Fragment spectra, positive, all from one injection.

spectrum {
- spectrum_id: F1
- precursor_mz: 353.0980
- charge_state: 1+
[77.0415, 30]
[105.0341, 87] <C7H5O+>
[106.0348, 34]
[113.0214, 27]
[121.0272, 60] <C7H5O2+>
[121.0661, 29]
[136.9994, 38]
[142.0746, 21]
[143.0052, 21]
[150.0554, 45]
[151.0773, 38]
[160.9910, 26]
[163.0265, 22]
[165.0503, 51]
[170.1111, 22]
[177.0051, 21]
[193.0313, 22]
[197.0087, 39]
[199.1239, 28]
[206.1214, 21]
[215.0258, 114]
[219.0155, 26]
[231.0150, 24]
[233.0773, 999] <C11H14NaO4+ (loss of C7H4O2)>
[234.0830, 119]
[235.0851, 65]
[247.1376, 22]
[251.1544, 31]
[286.0810, 24]
}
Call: C18H18NaO6+; most likely C18H18O6 as [M+Na]+. No structure assigned. This ion alone may not settle the call. Eluted at 6.6 min.

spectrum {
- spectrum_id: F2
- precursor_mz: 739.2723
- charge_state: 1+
[335.2173, 21]
[337.1020, 48]
[365.1283, 27]
[381.1292, 999] <C20H22NaO6+>
[382.1318, 269]
[383.1350, 39]
[395.1591, 32]
[423.1755, 89] <C23H28NaO6+>
[424.1733, 24]
[737.2624, 34]
[737.5114, 134]
}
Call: Composition C40H44NaO12+; not identified further. Eluted at 6.2 min.

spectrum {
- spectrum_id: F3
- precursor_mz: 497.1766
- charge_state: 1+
[233.0774, 676] <C11H14NaO4+>
[234.0802, 85]
[261.1088, 48] <C13H18NaO4+>
[277.0660, 69] <C12H14NaO6+>
[305.0929, 19]
[375.1378, 17]
[381.0937, 469] <C19H18NaO7+ (loss of C6H12O2)>
[382.0950, 89]
[497.1766, 999] <C25H30NaO9+ precursor>
}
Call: C25H30NaO9+; most likely C25H30O9 as [M+Na]+. No structure assigned. Eluted at 6.0 min.

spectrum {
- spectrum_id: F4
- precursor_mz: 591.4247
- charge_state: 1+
[133.1002, 20]
[149.0958, 22]
[157.1001, 42] <C12H13+>
[159.1150, 38]
[305.0355, 21]
[333.2729, 55]
[365.1365, 27]
[393.3508, 222] <C29H45+ (loss of C6H14O7)>
[394.3547, 49]
[411.3604, 999] <C29H47O+ (loss of C6H12O6)>
[412.3645, 243]
[413.3692, 45]
[429.3813, 43]
[589.4220, 203]
[591.4192, 28] <C35H59O7+ precursor>
}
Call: C35H59O7+; most likely C35H58O7 as [M+H]+. No structure assigned. Eluted at 8.2 min.
Candidates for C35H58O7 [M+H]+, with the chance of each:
  CCC(CCC(C)C1CCC2C3C(=O)C=C4CC(OC5OC(CO)C(O)C(O)C5O)CCC4(C)C3CCC12C)C(C)C (0.47)
  not listed (0.53)

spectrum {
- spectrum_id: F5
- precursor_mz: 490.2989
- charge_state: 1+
[89.0221, 64] <C3H5O3+>
[95.0824, 52]
[105.0359, 60]
[107.0870, 67]
[113.0239, 999] <C5H5O3+>
[114.0255, 127]
[133.1004, 54] <C10H13+>
[139.0013, 82]
[159.0289, 236] <C6H7O5+>
[162.9745, 53]
[166.9959, 159]
[169.0848, 319] <C9H13O3+>
[177.1294, 68]
[185.0076, 756] <C7H5O6+>
[186.0072, 54]
[187.0123, 98]
[190.1594, 59] <C13H20N+>
[194.9917, 185]
[203.0186, 407] <C7H7O7+>
[204.0226, 73]
[205.0274, 134]
[211.0995, 59]
[213.0026, 147] <C8H5O7+>
[213.0804, 92]
[221.0266, 157]
[223.0594, 75] <C11H11O5+>
[231.0127, 599] <C8H7O8+>
[241.0704, 147] <C11H13O6+>
[251.0342, 90]
[259.0800, 216] <C11H15O7+>
[269.1366, 58] <C14H21O5+>
[297.1093, 64]
[307.1083, 151]
[315.1386, 224]
[363.1646, 91] <C16H27O9+ (loss of C8H17N)>
[472.3260, 51]
}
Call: C24H44NO9+; most likely C24H40O9 as [M+NH4]+. No structure assigned. Eluted at 8.4 min.
Candidates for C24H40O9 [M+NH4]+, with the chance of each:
  tetrakis(2-methylpropyl) oxolane-2,3,4,5-tetracarboxylate, CC(C)COC(=O)C1OC(C(=O)OCC(C)C)C(C(=O)OCC(C)C)C1C(=O)OCC(C)C (0.08)
  tetrabutyl oxolane-2,3,4,5-tetracarboxylate, CCCCOC(=O)C1OC(C(=O)OCCCC)C(C(=O)OCCCC)C1C(=O)OCCCC (0.08)
  not listed (0.84)

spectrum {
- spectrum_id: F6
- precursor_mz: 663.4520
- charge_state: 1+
[157.1236, 64]
[175.1319, 38]
[226.9528, 48]
[233.1726, 28]
[255.1525, 31]
[267.1613, 33]
[283.2372, 29]
[313.2001, 30]
[325.2014, 62]
[365.1351, 84]
[369.1721, 27]
[389.2527, 60]
[437.5068, 30]
[439.2019, 345] <C26H32O4P+>
[440.2150, 37]
[447.2874, 52]
[448.2909, 30]
[454.4805, 28]
[495.2650, 999] <C30H40O4P+ (loss of C12H24)>
[495.4737, 34]
[496.2666, 247]
[497.2534, 29]
[505.3294, 52]
[551.3285, 685] <C34H48O4P+ (loss of C8H16)>
[552.3286, 156]
[553.3378, 114]
[563.3862, 33]
[583.3864, 28]
[607.3905, 230] <C38H56O4P+ (loss of C4H8)>
[608.3971, 162] <C38H57O4P+•>
[609.4072, 40]
[612.9170, 29]
[621.4466, 34]
[660.5231, 30]
[661.5219, 107]
[663.4421, 112]
}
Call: Formula C42H63O4P, ion [M+H]+. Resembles Tris(2,4-di-tert-butylphenyl)phosphate (CC(C)(C)c1ccc(OP(=O)(Oc2ccc(C(C)(C)C)cc2C(C)(C)C)Oc2ccc(C(C)(C)C)cc2C(C)(C)C)c(C(C)(C)C)c1) but not peak for peak; possibly an isomer. Eluted at 12.6 min.

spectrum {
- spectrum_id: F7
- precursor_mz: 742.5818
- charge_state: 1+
[117.0943, 76]
[145.0522, 31]
[147.1161, 51] <C11H15+>
[160.0884, 31]
[175.1320, 30]
[176.1359, 36]
[179.1451, 33]
[249.1081, 50]
[250.2473, 43]
[262.2526, 999] <C18H32N+>
[263.2532, 166]
[280.2628, 163] <C18H34NO+>
[300.2858, 82]
[306.1382, 29]
[309.2793, 74] <C20H37O2+>
[310.2792, 45]
[313.2027, 28]
[349.1966, 29]
[353.2262, 56] <C27H29+>
[429.7822, 30]
[445.2768, 44] <C23H41O8+>
[447.2870, 39]
[461.2526, 32]
[475.3792, 39]
[489.3141, 34]
[532.5038, 85]
[544.5054, 153] <C36H66NO2+ (loss of C6H14O7)>
[545.5094, 91] <C40H65+ (loss of C2H15NO9)>
[546.5175, 82]
[562.5118, 227] <C40H66O+•>
[563.5203, 57]
[679.4693, 38]
[735.4912, 35]
[739.5360, 39]
[740.6086, 30]
[742.5809, 47] <C42H80NO9+ precursor>
}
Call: C42H80NO9+; most likely C42H79NO9 as [M+H]+. No structure assigned. Class: Sphingolipids. Eluted at 10.8 min.

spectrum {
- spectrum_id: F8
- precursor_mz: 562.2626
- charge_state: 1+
[105.0332, 395] <C7H5O+>
[127.0751, 47] <C7H11O2+>
[149.0591, 999] <C9H9O2+>
[150.0629, 92]
[155.0700, 35]
[163.0746, 964] <C10H11O2+>
[164.0779, 106]
[193.0851, 132] <C11H13O3+>
[194.0883, 23]
[365.1588, 123] <C19H25O7+ (loss of C10H15NO3)>
[366.1612, 44]
[560.3422, 20]
}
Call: C29H40NO10+; most likely C29H36O10 as [M+NH4]+. No structure assigned. Class: Benzene and substituted derivatives. Eluted at 7.3 min.

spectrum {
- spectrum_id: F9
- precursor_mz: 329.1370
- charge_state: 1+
[91.0554, 78]
[105.0329, 747] <C7H5O+>
[105.0814, 23]
[106.0403, 44]
[119.0494, 541] <C8H7O+>
[120.0512, 52]
[121.0279, 24]
[149.0597, 999] <C9H9O2+ (loss of C10H12O3)>
[163.0754, 215] <C10H11O2+ (loss of C9H10O3)>
[164.0798, 31]
[293.2169, 25]
[313.2236, 24]
}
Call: Composition C19H21O5+; not identified further. Class: Benzene and substituted derivatives. Eluted at 6.7 min.

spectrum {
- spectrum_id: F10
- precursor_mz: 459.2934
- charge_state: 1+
[81.0351, 40]
[92.0575, 23]
[109.0270, 86]
[109.1021, 30]
[119.0822, 22]
[121.1039, 30]
[123.0810, 22]
[125.0230, 64] <C6H5O3+>
[127.0385, 450] <C6H7O3+>
[128.0442, 48]
[132.9729, 24]
[147.1245, 24]
[149.0580, 25]
[149.1331, 29]
[151.1540, 37]
[153.0174, 386] <C7H5O4+>
[154.0179, 57]
[157.0118, 37]
[163.1464, 29]
[171.0294, 309]
[181.0130, 197] <C8H5O5+>
[187.1484, 24]
[199.0224, 999] <C8H7O6+>
[199.1430, 55]
[200.0260, 185]
[205.1249, 23]
[215.1458, 24]
[217.0333, 338] <C8H9O7+>
[218.0340, 34]
[233.1800, 31]
[301.0313, 26]
[331.1238, 32]
[383.3376, 26]
[404.3372, 23]
[413.2693, 25]
[457.3526, 99]
}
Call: C24H43O8+; most likely C24H42O8 as [M+H]+. No structure assigned. Eluted at 8.5 min.
Candidates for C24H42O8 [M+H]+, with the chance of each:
  tetrabutyl butane-1,2,3,4-tetracarboxylate, CCCCOC(=O)CC(C(=O)OCCCC)C(CC(=O)OCCCC)C(=O)OCCCC (0.09)
  tetrakis(2-methylpropyl) butane-1,2,3,4-tetracarboxylate, CC(C)COC(=O)CC(C(=O)OCC(C)C)C(CC(=O)OCC(C)C)C(=O)OCC(C)C (0.04)
  not listed (0.87)

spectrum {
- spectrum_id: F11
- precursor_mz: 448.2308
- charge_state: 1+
[91.0572, 45]
[105.0322, 220] <C7H5O+>
[117.0657, 36]
[119.0852, 37]
[133.0659, 66]
[135.0419, 49]
[145.0643, 205] <C10H9O+>
[146.0541, 36]
[149.0598, 293] <C9H9O2+>
[163.0763, 50]
[163.1503, 36]
[164.0746, 44]
[166.0521, 41]
[176.0843, 140]
[189.0957, 85]
[190.1221, 35]
[193.0862, 40]
[219.1832, 42]
[221.1173, 335] <C13H17O3+>
[222.1221, 48]
[223.1165, 37]
[239.1283, 155] <C13H19O4+>
[243.1071, 44]
[257.1366, 224] <C13H21O5+ (loss of C11H13NO2)>
[258.1437, 80]
[265.1419, 999] <C15H21O4+ (loss of C9H13NO3)>
[266.1466, 135]
[266.9946, 40]
[267.2362, 36]
[296.0071, 43]
[315.1200, 56]
[333.1635, 46]
[343.1513, 81] <C20H23O5+ (loss of C4H11NO2)>
[400.1777, 40]
[421.1635, 35]
[441.0505, 38]
}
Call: C24H34NO7+; most likely C24H30O7 as [M+NH4]+. No structure assigned. Eluted at 6.1 min.

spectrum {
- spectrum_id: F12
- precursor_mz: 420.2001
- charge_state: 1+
[83.0145, 21]
[95.0090, 31]
[95.0507, 26]
[99.0056, 52]
[105.0344, 275]
[106.0876, 32]
[113.0175, 46]
[123.0077, 246]
[123.1180, 56]
[134.0093, 29]
[141.0197, 346]
[149.0589, 999] <C9H9O2+>
[150.0633, 173]
[152.9904, 28]
[159.0296, 87]
[169.0133, 163] <C7H5O5+>
[187.0223, 184] <C7H7O6+>
[197.0075, 43] <C8H5O6+>
[213.1591, 24]
[215.0170, 52] <C8H7O7+>
[235.0895, 20]
[244.0570, 20]
[343.2498, 27]
[344.2321, 26]
[359.1606, 22]
[379.0352, 21]
[418.3366, 26]
}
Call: Composition C22H30NO7+; not identified further. Eluted at 6.3 min.

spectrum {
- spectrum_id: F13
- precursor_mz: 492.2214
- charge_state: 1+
[105.0332, 176] <C7H5O+>
[105.0553, 20]
[149.0204, 113]
[149.0589, 999] <C9H9O2+>
[149.0954, 22]
[150.0610, 127]
[151.0638, 26]
[162.1083, 21]
[163.0757, 32]
[193.0496, 55] <C10H9O4+>
[193.0873, 54]
[194.0906, 54]
[207.0619, 24]
[268.0895, 20]
[279.1397, 21]
[310.8580, 20]
[334.1010, 28]
[358.1419, 30]
[419.2402, 20]
}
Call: C25H34NO9+; most likely C25H30O9 as [M+NH4]+. No structure assigned. Eluted at 5.9 min.

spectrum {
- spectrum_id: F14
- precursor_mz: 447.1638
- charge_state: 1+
[105.0343, 293]
[106.0355, 32]
[149.0237, 364] <C8H5O3+>
[149.0598, 999] <C9H9O2+>
[150.0237, 31]
[150.0613, 98]
[160.9904, 23]
[163.0744, 35]
[179.0615, 22]
[193.0847, 41] <C11H13O3+>
[229.0695, 51] <C10H13O6+>
[233.0782, 24]
[327.1364, 71]
[407.0476, 21]
}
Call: Composition C23H27O9+; not identified further. This ion alone may not settle the call. Eluted at 5.4 min.

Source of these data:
Species: Homo sapiens
Instrument: maXis
Study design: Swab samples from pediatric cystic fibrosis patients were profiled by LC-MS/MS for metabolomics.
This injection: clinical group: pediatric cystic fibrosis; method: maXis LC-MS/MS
Title: Pediatric CF samples
